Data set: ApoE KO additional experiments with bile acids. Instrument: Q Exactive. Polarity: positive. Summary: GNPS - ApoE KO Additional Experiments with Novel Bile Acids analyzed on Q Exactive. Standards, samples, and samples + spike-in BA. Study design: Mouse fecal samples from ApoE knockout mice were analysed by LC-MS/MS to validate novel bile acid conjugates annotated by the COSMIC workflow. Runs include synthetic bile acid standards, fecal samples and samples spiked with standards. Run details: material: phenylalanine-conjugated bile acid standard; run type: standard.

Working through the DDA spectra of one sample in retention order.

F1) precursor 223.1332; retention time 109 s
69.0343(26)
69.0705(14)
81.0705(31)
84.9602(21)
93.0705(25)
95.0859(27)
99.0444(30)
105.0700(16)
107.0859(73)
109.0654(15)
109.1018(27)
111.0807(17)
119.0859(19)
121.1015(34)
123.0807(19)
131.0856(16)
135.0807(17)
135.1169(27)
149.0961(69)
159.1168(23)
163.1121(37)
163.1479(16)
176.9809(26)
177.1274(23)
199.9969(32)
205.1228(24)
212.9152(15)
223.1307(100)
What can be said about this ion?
No confident match or formula.

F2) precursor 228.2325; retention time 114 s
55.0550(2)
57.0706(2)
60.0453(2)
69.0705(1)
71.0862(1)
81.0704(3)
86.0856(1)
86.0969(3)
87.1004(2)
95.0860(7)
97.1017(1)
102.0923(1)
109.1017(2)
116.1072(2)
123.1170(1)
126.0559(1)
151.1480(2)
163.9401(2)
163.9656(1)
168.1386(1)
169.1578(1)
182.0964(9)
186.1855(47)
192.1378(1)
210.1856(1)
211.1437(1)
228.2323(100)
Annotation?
Likely formula C14H29NO ([M+H]+, ion C14H30NO+). (p = 0.96).
Annotated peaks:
57.0706 C4H9+ (C10H21NO lost)
81.0704 C6H9+ (C8H21NO lost)
86.0969 C5H12N+ (C9H18O lost)
95.0860 C7H11+ (C7H19NO lost)
109.1017 C8H13+ (C6H17NO lost)
151.1480 C11H19+ (C3H11NO lost)
186.1855 C11H24NO+ (C3H6 lost)
228.2323 precursor
Ranked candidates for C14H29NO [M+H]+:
19% N-propan-2-ylundecanamide, CCCCCCCCCCC(=O)NC(C)C
8% N-propylundecanamide, CCCCCCCCCCC(=O)NCCC
4% NN-Dimethyllauramide, CCCCCCCCCCCC(=O)N(C)C
69% something else

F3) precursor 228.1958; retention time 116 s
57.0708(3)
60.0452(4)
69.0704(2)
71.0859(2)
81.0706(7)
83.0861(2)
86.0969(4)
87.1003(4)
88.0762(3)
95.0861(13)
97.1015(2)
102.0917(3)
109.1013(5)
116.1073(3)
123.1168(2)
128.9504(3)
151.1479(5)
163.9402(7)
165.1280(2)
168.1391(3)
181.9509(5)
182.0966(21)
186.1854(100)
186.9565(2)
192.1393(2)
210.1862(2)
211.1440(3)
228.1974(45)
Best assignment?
Likely formula C13H25NO2 ([M+H]+, ion C13H26NO2+). (p = 0.94).
Annotated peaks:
81.0706 C6H9+ (C7H17NO2 lost)
86.0969 C5H12N+ (C8H14O2 lost)
95.0861 C7H11+ (C6H15NO2 lost)
109.1013 C8H13+ (C5H13NO2 lost)
151.1479 C11H19+ (C2H7NO2 lost)
186.1854 C11H24NO+ (C2H2O lost)
228.1974 precursor
Ranked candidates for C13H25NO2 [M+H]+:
19% CCCC(O)CC1CCCC(CC(C)=O)N1
11% 4-Nonanoylmorpholine, CCCCCCCCC(=O)N1CCOCC1
7% N-(11-oxoundecyl)acetamide, CC(=O)NCCCCCCCCCCC=O
7% N-(10-oxoundecyl)acetamide, CC(=O)CCCCCCCCCNC(C)=O
3% N-(9-methyl-8-oxodecyl)acetamide, CC(=O)NCCCCCCCC(=O)C(C)C
53% something else

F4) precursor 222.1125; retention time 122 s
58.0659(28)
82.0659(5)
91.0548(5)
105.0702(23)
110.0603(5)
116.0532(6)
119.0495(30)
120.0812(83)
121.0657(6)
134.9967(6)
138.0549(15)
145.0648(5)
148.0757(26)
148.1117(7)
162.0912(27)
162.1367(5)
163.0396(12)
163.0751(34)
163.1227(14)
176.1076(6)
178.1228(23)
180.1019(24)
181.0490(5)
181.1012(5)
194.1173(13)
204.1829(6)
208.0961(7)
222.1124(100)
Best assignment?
Ion formula C12H16NO3+; adduct and structure open. (p = 0.99).
Annotated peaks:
58.0659 C3H8N+ (C9H8O3 lost)
82.0659 C5H8N+ (C7H8O3 lost)
91.0548 C7H7+ (C5H9NO3 lost)
105.0702 C8H9+ (C4H7NO3 lost)
110.0603 C6H8NO+ (C6H8O2 lost)
119.0495 C8H7O+ (C4H9NO2 lost)
120.0812 C8H10N+ (C4H6O3 lost)
121.0657 C8H9O+ (C4H7NO2 lost)
138.0549 C7H8NO2+ (C5H8O lost)
145.0648 C10H9O+ (C2H7NO2 lost)
148.0757 C9H10NO+ (C3H6O2 lost)
148.1117 C10H14N+ (C2H2O3 lost)
162.0912 C10H12NO+ (C2H4O2 lost)
163.0396 C9H7O3+ (C3H9N lost)
163.0751 C10H11O2+ (C2H5NO lost)
176.1076 C11H14NO+ (CH2O2 lost)
178.1228 C11H16NO+ (CO2 lost)
180.1019 C10H14NO2+ (C2H2O lost)
194.1173 C11H16NO2+ (CO lost)
222.1124 precursor

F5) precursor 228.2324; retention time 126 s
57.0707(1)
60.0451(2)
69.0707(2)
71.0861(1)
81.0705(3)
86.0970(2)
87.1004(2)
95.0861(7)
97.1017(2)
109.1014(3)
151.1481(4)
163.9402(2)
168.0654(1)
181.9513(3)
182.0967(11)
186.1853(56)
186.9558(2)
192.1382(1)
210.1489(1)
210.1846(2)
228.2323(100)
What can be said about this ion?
Likely formula C14H29NO ([M+H]+, ion C14H30NO+). (p = 0.95).
Annotated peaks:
81.0705 C6H9+ (C8H21NO lost)
86.0970 C5H12N+ (C9H18O lost)
95.0861 C7H11+ (C7H19NO lost)
109.1014 C8H13+ (C6H17NO lost)
151.1481 C11H19+ (C3H11NO lost)
186.1853 C11H24NO+ (C3H6 lost)
228.2323 precursor
Ranked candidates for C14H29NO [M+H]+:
19% N-propan-2-ylundecanamide, CCCCCCCCCCC(=O)NC(C)C
8% N-propylundecanamide, CCCCCCCCCCC(=O)NCCC
4% NN-Dimethyllauramide, CCCCCCCCCCCC(=O)N(C)C
69% something else

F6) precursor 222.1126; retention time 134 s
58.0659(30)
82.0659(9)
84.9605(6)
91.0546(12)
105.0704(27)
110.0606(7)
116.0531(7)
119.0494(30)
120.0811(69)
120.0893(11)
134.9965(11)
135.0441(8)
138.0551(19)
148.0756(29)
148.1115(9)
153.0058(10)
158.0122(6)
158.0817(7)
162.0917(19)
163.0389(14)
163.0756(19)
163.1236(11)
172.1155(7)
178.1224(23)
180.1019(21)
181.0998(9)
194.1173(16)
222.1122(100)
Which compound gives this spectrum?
Ion formula C12H16NO3+; adduct and structure open. (p = 0.99).
Annotated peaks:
58.0659 C3H8N+ (C9H8O3 lost)
82.0659 C5H8N+ (C7H8O3 lost)
91.0546 C7H7+ (C5H9NO3 lost)
105.0704 C8H9+ (C4H7NO3 lost)
110.0606 C6H8NO+ (C6H8O2 lost)
119.0494 C8H7O+ (C4H9NO2 lost)
120.0811 C8H10N+ (C4H6O3 lost)
135.0441 C8H7O2+ (C4H9NO lost)
138.0551 C7H8NO2+ (C5H8O lost)
148.0756 C9H10NO+ (C3H6O2 lost)
148.1115 C10H14N+ (C2H2O3 lost)
158.0817 C7H12NO3+ (C5H4 lost)
162.0917 C10H12NO+ (C2H4O2 lost)
163.0389 C9H7O3+ (C3H9N lost)
163.0756 C10H11O2+ (C2H5NO lost)
178.1224 C11H16NO+ (CO2 lost)
180.1019 C10H14NO2+ (C2H2O lost)
194.1173 C11H16NO2+ (CO lost)
222.1122 precursor

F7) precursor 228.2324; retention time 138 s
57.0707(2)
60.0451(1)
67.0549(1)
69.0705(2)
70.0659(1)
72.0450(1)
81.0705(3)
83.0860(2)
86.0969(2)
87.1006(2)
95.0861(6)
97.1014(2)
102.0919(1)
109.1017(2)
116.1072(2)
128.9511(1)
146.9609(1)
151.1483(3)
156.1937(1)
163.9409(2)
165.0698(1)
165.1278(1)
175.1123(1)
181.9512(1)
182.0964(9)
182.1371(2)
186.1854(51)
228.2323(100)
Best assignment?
Likely formula C14H29NO ([M+H]+, ion C14H30NO+). (p = 0.95).
Annotated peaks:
81.0705 C6H9+ (C8H21NO lost)
86.0969 C5H12N+ (C9H18O lost)
95.0861 C7H11+ (C7H19NO lost)
151.1483 C11H19+ (C3H11NO lost)
186.1854 C11H24NO+ (C3H6 lost)
228.2323 precursor
Ranked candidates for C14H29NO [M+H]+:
19% N-propan-2-ylundecanamide, CCCCCCCCCCC(=O)NC(C)C
8% N-propylundecanamide, CCCCCCCCCCC(=O)NCCC
4% NN-Dimethyllauramide, CCCCCCCCCCCC(=O)N(C)C
69% something else

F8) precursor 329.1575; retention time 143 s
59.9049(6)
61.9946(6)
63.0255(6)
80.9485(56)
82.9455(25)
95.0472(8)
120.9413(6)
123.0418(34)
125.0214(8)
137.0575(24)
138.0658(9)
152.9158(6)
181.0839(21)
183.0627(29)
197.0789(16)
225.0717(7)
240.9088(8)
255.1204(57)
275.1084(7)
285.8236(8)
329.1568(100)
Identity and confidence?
Unassigned.

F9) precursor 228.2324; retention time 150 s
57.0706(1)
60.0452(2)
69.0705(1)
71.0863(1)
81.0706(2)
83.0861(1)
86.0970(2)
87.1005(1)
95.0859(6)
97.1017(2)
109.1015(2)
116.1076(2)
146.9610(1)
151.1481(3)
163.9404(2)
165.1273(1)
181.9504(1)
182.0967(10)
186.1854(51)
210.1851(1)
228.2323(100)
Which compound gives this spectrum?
Likely formula C14H29NO ([M+H]+, ion C14H30NO+). (p = 0.97).
Annotated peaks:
60.0452 C2H6NO+ (C12H24 lost)
86.0970 C5H12N+ (C9H18O lost)
95.0859 C7H11+ (C7H19NO lost)
109.1015 C8H13+ (C6H17NO lost)
151.1481 C11H19+ (C3H11NO lost)
186.1854 C11H24NO+ (C3H6 lost)
228.2323 precursor
Ranked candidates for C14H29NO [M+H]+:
19% N-propan-2-ylundecanamide, CCCCCCCCCCC(=O)NC(C)C
8% N-propylundecanamide, CCCCCCCCCCC(=O)NCCC
4% NN-Dimethyllauramide, CCCCCCCCCCCC(=O)N(C)C
69% something else

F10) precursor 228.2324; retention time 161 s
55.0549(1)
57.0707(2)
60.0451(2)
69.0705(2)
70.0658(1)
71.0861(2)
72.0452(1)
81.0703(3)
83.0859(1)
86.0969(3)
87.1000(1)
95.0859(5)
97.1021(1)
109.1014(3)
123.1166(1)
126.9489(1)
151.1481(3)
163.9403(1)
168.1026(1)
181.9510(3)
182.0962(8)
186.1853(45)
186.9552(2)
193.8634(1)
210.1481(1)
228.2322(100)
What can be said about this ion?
Likely formula C14H29NO ([M+H]+, ion C14H30NO+). (p = 0.96).
Annotated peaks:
57.0707 C4H9+ (C10H21NO lost)
69.0705 C5H9+ (C9H21NO lost)
81.0703 C6H9+ (C8H21NO lost)
86.0969 C5H12N+ (C9H18O lost)
95.0859 C7H11+ (C7H19NO lost)
109.1014 C8H13+ (C6H17NO lost)
151.1481 C11H19+ (C3H11NO lost)
186.1853 C11H24NO+ (C3H6 lost)
228.2322 precursor
Ranked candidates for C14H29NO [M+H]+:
19% N-propan-2-ylundecanamide, CCCCCCCCCCC(=O)NC(C)C
8% N-propylundecanamide, CCCCCCCCCCC(=O)NCCC
4% NN-Dimethyllauramide, CCCCCCCCCCCC(=O)N(C)C
69% something else

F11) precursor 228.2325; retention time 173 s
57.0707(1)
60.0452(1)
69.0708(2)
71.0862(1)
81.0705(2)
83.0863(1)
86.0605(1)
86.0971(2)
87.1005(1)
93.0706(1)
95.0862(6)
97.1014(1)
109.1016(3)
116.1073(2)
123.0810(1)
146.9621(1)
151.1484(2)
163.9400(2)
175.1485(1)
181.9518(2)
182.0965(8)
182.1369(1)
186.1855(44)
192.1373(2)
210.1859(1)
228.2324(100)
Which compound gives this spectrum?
Likely formula C14H29NO ([M+H]+, ion C14H30NO+). (p = 0.96).
Annotated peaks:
81.0705 C6H9+ (C8H21NO lost)
86.0971 C5H12N+ (C9H18O lost)
95.0862 C7H11+ (C7H19NO lost)
109.1016 C8H13+ (C6H17NO lost)
151.1484 C11H19+ (C3H11NO lost)
186.1855 C11H24NO+ (C3H6 lost)
228.2324 precursor
Ranked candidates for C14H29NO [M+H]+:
19% N-propan-2-ylundecanamide, CCCCCCCCCCC(=O)NC(C)C
8% N-propylundecanamide, CCCCCCCCCCC(=O)NCCC
4% NN-Dimethyllauramide, CCCCCCCCCCCC(=O)N(C)C
69% something else

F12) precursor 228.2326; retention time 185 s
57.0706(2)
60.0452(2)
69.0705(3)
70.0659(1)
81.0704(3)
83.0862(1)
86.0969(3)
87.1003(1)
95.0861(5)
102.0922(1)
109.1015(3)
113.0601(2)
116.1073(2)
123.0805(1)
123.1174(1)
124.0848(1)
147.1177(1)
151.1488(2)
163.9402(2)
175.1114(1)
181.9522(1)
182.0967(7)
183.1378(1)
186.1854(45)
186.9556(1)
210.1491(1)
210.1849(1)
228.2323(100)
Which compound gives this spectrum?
Likely formula C14H29NO ([M+H]+, ion C14H30NO+). (p = 0.95).
Annotated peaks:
57.0706 C4H9+ (C10H21NO lost)
60.0452 C2H6NO+ (C12H24 lost)
69.0705 C5H9+ (C9H21NO lost)
81.0704 C6H9+ (C8H21NO lost)
86.0969 C5H12N+ (C9H18O lost)
95.0861 C7H11+ (C7H19NO lost)
109.1015 C8H13+ (C6H17NO lost)
151.1488 C11H19+ (C3H11NO lost)
186.1854 C11H24NO+ (C3H6 lost)
228.2323 precursor
Ranked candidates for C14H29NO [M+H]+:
19% N-propan-2-ylundecanamide, CCCCCCCCCCC(=O)NC(C)C
8% N-propylundecanamide, CCCCCCCCCCC(=O)NCCC
4% NN-Dimethyllauramide, CCCCCCCCCCCC(=O)N(C)C
69% something else
